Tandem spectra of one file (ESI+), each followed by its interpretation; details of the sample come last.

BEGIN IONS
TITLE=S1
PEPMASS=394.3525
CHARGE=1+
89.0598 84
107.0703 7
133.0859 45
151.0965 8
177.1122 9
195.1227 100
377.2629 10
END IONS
C21H48NO5+; most likely C21H44O5 as [M+NH4]+. No structure assigned. Eluted at 5.6 min.
Ranked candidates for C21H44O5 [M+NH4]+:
  0.13 2-[2-[2-(2-tridecoxyethoxy)ethoxy]ethoxy]ethanol, CCCCCCCCCCCCCOCCOCCOCCOCCO
  0.06 2-[2-[2-(2-tridecan-7-yloxyethoxy)ethoxy]ethoxy]ethanol, CCCCCCC(CCCCCC)OCCOCCOCCOCCO
  0.04 CCCCCCCCCCCC(C)OCCOCCOCCOCCO (in silico)
  0.77 none of these
Peak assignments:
  107.0703: C4H11O3+
  151.0965: C6H15O4+
  195.1227: C8H19O5+ loss of C13H29N

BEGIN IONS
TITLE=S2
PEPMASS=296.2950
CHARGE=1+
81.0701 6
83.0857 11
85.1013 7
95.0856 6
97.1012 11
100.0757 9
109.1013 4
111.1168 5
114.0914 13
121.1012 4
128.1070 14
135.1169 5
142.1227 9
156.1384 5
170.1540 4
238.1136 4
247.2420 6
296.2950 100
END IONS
C19H38NO+; most likely C19H37NO as [M+H]+. No structure assigned. Eluted at 5.8 min.
Peak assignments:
  81.0701: C6H9+
  83.0857: C6H11+
  85.1013: C6H13+
  95.0856: C7H11+
  97.1012: C7H13+ loss of C12H25NO
  100.0757: C5H10NO+ loss of C14H28
  109.1013: C8H13+ loss of C11H25NO
  111.1168: C8H15+ loss of C11H23NO
  114.0914: C6H12NO+ loss of C13H26
  121.1012: C9H13+ loss of C10H25NO
  128.1070: C7H14NO+ loss of C12H24
  135.1169: C10H15+ loss of C9H23NO
  142.1227: C8H16NO+ loss of C11H22
  156.1384: C9H18NO+ loss of C10H20
  170.1540: C10H20NO+ loss of C9H18
  247.2420: C18H31+ loss of CH7NO
  296.2950: precursor

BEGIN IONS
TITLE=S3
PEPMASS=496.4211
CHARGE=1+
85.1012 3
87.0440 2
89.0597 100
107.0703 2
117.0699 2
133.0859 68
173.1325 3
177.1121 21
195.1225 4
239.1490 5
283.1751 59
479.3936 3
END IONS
C26H58NO7+; most likely C26H54O7 as [M+NH4]+. No structure assigned. Likely class: Organooxygen compounds. Eluted at 5.7 min.
Ranked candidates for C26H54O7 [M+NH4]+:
  0.30 3,6,9,12,15,18-Hexaoxadotriacontan-1-ol, CCCCCCCCCCCCCCOCCOCCOCCOCCOCCOCCO
  0.07 CCCCCCCCCCCCC(C)OCCOCCOCCOCCOCCOCCO (in silico)
  0.63 none of these
Peak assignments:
  195.1225: C8H19O5+
  239.1490: C10H23O6+
  283.1751: C12H27O7+

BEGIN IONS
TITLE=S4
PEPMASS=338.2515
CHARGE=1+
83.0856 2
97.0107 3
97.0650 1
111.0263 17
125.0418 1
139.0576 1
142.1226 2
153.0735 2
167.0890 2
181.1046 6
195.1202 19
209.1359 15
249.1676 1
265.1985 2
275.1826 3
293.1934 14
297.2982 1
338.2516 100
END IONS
C20H36NOS+; most likely C20H35NOS as [M+H]+. No structure assigned. Likely class: Fatty Acyls. Eluted at 5.7 min.
Peak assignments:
  83.0856: C6H11+
  97.0107: C5H5S+
  97.0650: C6H9O+
  111.0263: C6H7S+
  125.0418: C7H9S+
  139.0576: C8H11S+ loss of C12H25NO
  142.1226: C8H16NO+ loss of C12H20S
  153.0735: C9H13S+ loss of C11H23NO
  167.0890: C10H15S+ loss of C10H21NO
  181.1046: C11H17S+ loss of C9H19NO
  195.1202: C12H19S+ loss of C8H17NO
  209.1359: C13H21S+ loss of C7H15NO
  249.1676: C16H25S+ loss of C4H11NO
  265.1985: C17H29S+ loss of C3H7NO
  275.1826: C18H27S+ loss of C2H9NO
  293.1934: C18H29OS+ loss of C2H7N
  338.2516: precursor

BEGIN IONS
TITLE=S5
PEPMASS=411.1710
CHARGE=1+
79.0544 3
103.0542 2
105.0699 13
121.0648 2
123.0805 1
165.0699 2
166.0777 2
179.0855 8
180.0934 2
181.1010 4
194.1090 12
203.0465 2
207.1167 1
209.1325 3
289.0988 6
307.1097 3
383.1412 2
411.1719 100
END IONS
C24H28O4P+; most likely C24H27O4P as [M+H]+. No structure assigned. Likely class: Organic phosphoric acids and derivatives. Eluted at 5.7 min.
Peak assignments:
  79.0544: C6H7+
  103.0542: C8H7+
  105.0699: C8H9+
  121.0648: C8H9O+
  123.0805: C8H11O+
  165.0699: C13H9+
  166.0777: C13H10+•
  179.0855: C14H11+
  180.0934: C14H12+•
  181.1010: C14H13+
  194.1090: C15H14+•
  203.0465: C8H12O4P+
  207.1167: C16H15+
  209.1325: C16H17+
  289.0988: C16H18O3P+ loss of C8H10O
  307.1097: C16H20O4P+ loss of C8H8
  383.1412: C22H24O4P+ loss of C2H4
  411.1719: precursor

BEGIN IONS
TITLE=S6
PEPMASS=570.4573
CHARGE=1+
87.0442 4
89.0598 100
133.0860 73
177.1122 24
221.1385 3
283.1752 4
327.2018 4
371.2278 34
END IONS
C29H64NO9+; most likely C29H60O9 as [M+NH4]+. No structure assigned. Eluted at 5.6 min.
Ranked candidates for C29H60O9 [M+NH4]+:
  0.26 CCCCCCCCCCCC(C)OCCOCCOCCOCCOCCOCCOCCOCCO
  0.14 CCCCCCCCCCCCCOCCOCCOCCOCCOCCOCCOCCOCCO
  0.04 CCCCCCCCCCC(CC)OCCOCCOCCOCCOCCOCCOCCOCCO (in silico)
  0.03 CCCCCCC(CCCCCC)OCCOCCOCCOCCOCCOCCOCCOCCO (in silico)
  0.53 none of these
Peak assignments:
  87.0442: C4H7O2+
  89.0598: C4H9O2+
  133.0860: C6H13O3+
  177.1122: C8H17O4+
  283.1752: C12H27O7+
  327.2018: C14H31O8+
  371.2278: C16H35O9+ loss of C13H29N

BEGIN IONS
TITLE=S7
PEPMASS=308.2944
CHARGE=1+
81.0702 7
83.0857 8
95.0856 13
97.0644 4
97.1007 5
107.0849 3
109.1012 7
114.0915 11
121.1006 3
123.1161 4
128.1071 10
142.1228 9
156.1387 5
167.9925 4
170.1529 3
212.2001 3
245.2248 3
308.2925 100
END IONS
No confident match or formula. Eluted at 5.6 min.

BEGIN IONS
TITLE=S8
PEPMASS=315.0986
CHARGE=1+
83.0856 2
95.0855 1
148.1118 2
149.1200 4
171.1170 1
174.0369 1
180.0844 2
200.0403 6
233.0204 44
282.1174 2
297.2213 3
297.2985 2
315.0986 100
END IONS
C17H19N2S2+; most likely C17H18N2S2 as [M+H]+. No structure assigned. Likely class: Benzothiazoles. Eluted at 5.5 min.
Peak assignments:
  83.0856: C6H11+
  200.0403: C11H8N2S+•
  233.0204: C11H9N2S2+ loss of C6H10
  315.0986: precursor

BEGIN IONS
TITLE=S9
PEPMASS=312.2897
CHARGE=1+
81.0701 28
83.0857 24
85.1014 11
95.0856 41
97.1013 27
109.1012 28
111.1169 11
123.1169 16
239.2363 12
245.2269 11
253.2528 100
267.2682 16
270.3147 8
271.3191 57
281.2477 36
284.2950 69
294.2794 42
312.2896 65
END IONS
C19H38NO2+; most likely C19H37NO2 as [M+H]+. No structure assigned. Eluted at 5.6 min.
Peak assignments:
  81.0701: C6H9+
  83.0857: C6H11+
  85.1014: C6H13+
  95.0856: C7H11+
  97.1013: C7H13+
  109.1012: C8H13+
  111.1169: C8H15+
  123.1169: C9H15+ loss of C10H23NO2
  239.2363: C16H31O+ loss of C3H7NO
  245.2269: C18H29+ loss of CH9NO2
  253.2528: C17H33O+ loss of C2H5NO
  267.2682: C18H35O+ loss of CH3NO
  281.2477: C18H33O2+ loss of CH5N
  284.2950: C18H38NO+ loss of CO
  294.2794: C19H36NO+ loss of H2O
  312.2896: precursor

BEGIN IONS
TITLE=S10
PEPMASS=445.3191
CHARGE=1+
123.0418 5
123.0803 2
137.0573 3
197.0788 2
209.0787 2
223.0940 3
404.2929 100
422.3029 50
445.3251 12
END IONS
Unassigned. Eluted at 5.7 min.

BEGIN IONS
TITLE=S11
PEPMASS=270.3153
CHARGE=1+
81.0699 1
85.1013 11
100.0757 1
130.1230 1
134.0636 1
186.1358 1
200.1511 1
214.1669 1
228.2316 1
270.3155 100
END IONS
Ion formula C18H40N+; adduct and structure open. Eluted at 5.6 min.
Peak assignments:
  85.1013: C6H13+ loss of C12H27N
  270.3155: precursor

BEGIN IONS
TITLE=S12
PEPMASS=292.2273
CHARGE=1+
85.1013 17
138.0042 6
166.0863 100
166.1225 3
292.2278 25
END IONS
C18H30NO2+; most likely C18H29NO2 as [M+H]+. No structure assigned. Eluted at 5.6 min.
Ranked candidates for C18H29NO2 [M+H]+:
  0.24 2-(nonan-2-ylamino)-3-phenylpropanoic acid, CCCCCCCC(C)NC(Cc1ccccc1)C(=O)O
  0.76 none of these
Peak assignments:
  85.1013: C6H13+
  166.0863: C9H12NO2+ loss of C9H18
  292.2278: precursor

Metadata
Organism or sample type: Marinobacter
MS platform: Q Exactive
Preparation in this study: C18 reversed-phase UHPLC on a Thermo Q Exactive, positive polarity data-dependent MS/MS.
Study design: Small molecules were examined in the inhibitory zone of Marinobacter cultures. Cultures appear to be grown with and without 3 mM iron, with A and B series replicates, and compared by LC-MS/MS.
Project: Bacterial inhibitory zone exp 20190118
Tags: bacteria
